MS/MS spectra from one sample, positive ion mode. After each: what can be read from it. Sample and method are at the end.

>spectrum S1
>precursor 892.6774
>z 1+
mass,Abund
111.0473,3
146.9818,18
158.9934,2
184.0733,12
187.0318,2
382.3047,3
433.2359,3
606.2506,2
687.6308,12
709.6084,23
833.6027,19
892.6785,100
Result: C50H96NNaO8P+; most likely C50H96NO8P as [M+Na]+. No structure assigned. Likely class: Glycerophospholipids. Confidence 0.95. RT = 9.2 min CE 21.
Annotated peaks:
146.9818: C2H5NaO4P+
833.6027: C47H87NaO8P+ (loss of C3H9N)
892.6785: precursor

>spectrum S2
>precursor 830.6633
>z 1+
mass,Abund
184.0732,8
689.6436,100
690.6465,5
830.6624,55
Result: Composition C47H93NO8P+; not identified further. Likely class: Glycerophospholipids. Confidence 0.99. RT = 9.2 min CE 21.
Annotated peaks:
184.0732: C5H15NO4P+
689.6436: C45H85O4+
830.6624: precursor

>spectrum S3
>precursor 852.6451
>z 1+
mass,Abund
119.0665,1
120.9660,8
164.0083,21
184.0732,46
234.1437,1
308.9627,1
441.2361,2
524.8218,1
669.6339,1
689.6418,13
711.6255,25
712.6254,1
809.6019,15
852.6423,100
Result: Composition C47H92NNaO8P+; not identified further. Likely class: Glycerophospholipids. Confidence 0.90. RT = 9.2 min CE 21.
Annotated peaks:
164.0083: C2H8NNaO4P+
689.6418: C43H86NaO4+
711.6255: C45H84NaO4+
809.6019: C45H87NaO8P+ (loss of C2H5N)
852.6423: precursor

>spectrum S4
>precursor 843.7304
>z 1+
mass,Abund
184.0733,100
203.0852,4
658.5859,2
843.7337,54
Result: SM 44:1;O2, C49H99N2O6P, [M+H]+; sphingomyelin by its class-specific fragments. RT = 9.3 min CE 21.
Annotated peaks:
184.0733: C5H15NO4P+
203.0852: C16H11+
843.7337: precursor

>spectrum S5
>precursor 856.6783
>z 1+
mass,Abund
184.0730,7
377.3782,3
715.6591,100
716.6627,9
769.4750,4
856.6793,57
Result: Composition C49H95NO8P+; not identified further. Likely class: Glycerophospholipids. Confidence 0.99. RT = 9.3 min CE 21.
Annotated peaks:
184.0730: C5H15NO4P+
715.6591: C47H87O4+
856.6793: precursor

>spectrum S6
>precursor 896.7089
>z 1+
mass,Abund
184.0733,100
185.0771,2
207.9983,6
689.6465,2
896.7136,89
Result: PC 44:3, C52H98NO8P, [M+H]+; phosphatidylcholine by its class-specific fragments. RT = 9.3 min CE 21.
Annotated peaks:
184.0733: C5H15NO4P+
896.7136: precursor

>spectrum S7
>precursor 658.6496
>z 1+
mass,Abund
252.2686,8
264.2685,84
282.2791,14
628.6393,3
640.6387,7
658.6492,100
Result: Composition C44H84NO2+; not identified further. Likely class: Sphingolipids. Confidence 1.00. RT = 9.3 min CE 21.
Annotated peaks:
252.2686: C17H34N+
264.2685: C18H34N+
282.2791: C18H36NO+
640.6387: C44H82NO+ (loss of H2O)
658.6492: precursor

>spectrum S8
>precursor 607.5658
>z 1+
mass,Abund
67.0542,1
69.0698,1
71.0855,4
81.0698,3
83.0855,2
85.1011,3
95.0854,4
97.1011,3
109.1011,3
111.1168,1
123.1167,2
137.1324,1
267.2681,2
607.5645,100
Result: Composition C39H75O4+; not identified further. Likely class: Glycerolipids. Confidence 1.00. RT = 9.4 min CE 21.
Annotated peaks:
67.0542: C5H7+
69.0698: C5H9+
71.0855: C5H11+
81.0698: C6H9+
83.0855: C6H11+
85.1011: C6H13+
95.0854: C7H11+
97.1011: C7H13+
109.1011: C8H13+
111.1168: C8H15+
123.1167: C9H15+
137.1324: C10H17+
267.2681: C18H35O+
607.5645: precursor

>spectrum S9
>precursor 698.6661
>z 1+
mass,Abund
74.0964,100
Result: Tentative composition C43H88NO5+. Confidence 0.54. RT = 9.4 min CE 21.
Annotated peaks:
74.0964: C4H12N+

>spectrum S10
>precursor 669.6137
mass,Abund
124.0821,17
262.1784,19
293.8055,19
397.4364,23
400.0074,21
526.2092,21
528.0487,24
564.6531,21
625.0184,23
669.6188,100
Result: No annotation. RT = 9.4 min CE 21.

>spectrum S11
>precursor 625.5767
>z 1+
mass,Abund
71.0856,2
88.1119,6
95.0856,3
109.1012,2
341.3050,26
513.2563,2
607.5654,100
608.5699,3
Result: Tentative composition C39H77O5+. RT = 9.4 min CE 21.
Annotated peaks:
341.3050: C21H41O3+
607.5654: C39H75O4+ (loss of H2O)

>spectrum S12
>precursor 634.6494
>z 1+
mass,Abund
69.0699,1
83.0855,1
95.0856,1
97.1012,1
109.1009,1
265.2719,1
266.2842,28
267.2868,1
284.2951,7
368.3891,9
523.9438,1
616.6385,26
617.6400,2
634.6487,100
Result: Composition C42H84NO2+; not identified further. Confidence 1.00. RT = 9.4 min CE 21.
Annotated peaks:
266.2842: C18H36N+
284.2951: C18H38NO+
368.3891: C24H50NO+
616.6385: C42H82NO+ (loss of H2O)
634.6487: precursor

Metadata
Organism or sample type: Homo sapiens; human cytomegalovirus
Mass spectrometer: Thermo Orbitrap Exploris 240
Preparation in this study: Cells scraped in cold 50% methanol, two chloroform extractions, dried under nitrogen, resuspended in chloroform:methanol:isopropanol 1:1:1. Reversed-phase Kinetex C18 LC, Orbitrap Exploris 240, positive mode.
Time: 72 hours post infection
Treatment: HCMV infection with vehicle (water)
Material: cultured primary fibroblast cells
Method: positive mode, reversed phase C18
Strain: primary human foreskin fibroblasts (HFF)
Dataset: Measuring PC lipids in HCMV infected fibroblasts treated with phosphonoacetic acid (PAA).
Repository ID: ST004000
